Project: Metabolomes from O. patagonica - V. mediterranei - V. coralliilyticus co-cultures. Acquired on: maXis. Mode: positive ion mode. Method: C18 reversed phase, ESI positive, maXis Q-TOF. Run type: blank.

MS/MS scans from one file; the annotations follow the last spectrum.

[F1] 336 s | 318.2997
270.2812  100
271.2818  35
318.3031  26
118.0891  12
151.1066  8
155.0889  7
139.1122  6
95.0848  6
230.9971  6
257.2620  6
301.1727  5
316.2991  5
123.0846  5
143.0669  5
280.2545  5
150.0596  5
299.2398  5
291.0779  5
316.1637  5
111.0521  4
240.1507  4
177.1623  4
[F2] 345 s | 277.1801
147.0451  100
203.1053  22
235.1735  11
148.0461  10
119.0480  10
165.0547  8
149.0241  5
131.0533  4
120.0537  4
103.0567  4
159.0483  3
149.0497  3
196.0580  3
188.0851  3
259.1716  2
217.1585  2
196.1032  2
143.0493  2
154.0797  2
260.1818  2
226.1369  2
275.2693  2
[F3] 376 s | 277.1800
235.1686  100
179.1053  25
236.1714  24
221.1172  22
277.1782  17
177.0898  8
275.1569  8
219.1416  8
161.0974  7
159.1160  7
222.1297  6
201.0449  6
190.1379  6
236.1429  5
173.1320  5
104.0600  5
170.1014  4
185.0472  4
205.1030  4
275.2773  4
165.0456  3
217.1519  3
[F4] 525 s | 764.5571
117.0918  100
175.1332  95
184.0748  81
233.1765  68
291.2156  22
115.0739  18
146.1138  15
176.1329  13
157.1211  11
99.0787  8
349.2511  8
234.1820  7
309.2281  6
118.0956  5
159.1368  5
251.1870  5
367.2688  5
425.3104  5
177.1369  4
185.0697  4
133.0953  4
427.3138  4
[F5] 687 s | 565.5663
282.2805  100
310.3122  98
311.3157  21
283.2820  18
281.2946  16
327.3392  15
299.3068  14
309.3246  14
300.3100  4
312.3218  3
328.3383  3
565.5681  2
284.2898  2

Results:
F1 (318.2997): Ion formula C18H40NO3+; adduct and structure open.
F2 (277.1801): Fragments: 203.1053 C13H15O2+, 147.0451 C9H7O2+, 119.0480 C8H7O+. C17H25O3+; most likely C17H24O3 as [M+H]+. No structure assigned. Likely class: Cinnamic acids and derivatives. Estimated probability 0.95.
Ranked candidates for C17H24O3 [M+H]+: 3,5-Di-tert-butyl-4-hydroxycinnamic acid, (E)-, CC(C)(C)c1cc(C=CC(=O)O)cc(C(C)(C)C)c1O, p=48% | butyl 3-(4-butoxyphenyl)prop-2-enoate, CCCCOC(=O)C=Cc1ccc(OCCCC)cc1, p=6% | not listed, p=46%
F3 (277.1800): Main product ions: 235.1686 C15H23O2+, 179.1053 C11H15O2+. Ion formula C17H25O3+; adduct and structure open. Estimated probability 1.00.
Ranked candidates for C17H24O3 [M+H]+: CC(=O)OC=C1C=C(C(C)(C)C)C(=O)C(C(C)(C)C)=C1, p=26% | (3,6-ditert-butyl-2-formylphenyl) acetate, CC(=O)Oc1c(C(C)(C)C)ccc(C(C)(C)C)c1C=O, p=3% | not listed, p=71%
F4 (764.5571): Fragments: 233.1765 C12H25O4+, 175.1332 C9H19O3+, 157.1211 C9H17O2+, 117.0918 C6H13O2+. Level 3: PC O-36:6 | C44H78NO7P | [M+H]+.
F5 (565.5663): C36H73N2O2+; most likely C36H72N2O2 as [M+H]+. No structure assigned. Likely class: Fatty Acyls.
Ranked candidates for C36H72N2O2 [M+H]+: N-[2-(hexadecanoylamino)ethyl]octadecanamide, CCCCCCCCCCCCCCCCCC(=O)NCCNC(=O)CCCCCCCCCCCCCCC, p=51% | not listed, p=49%
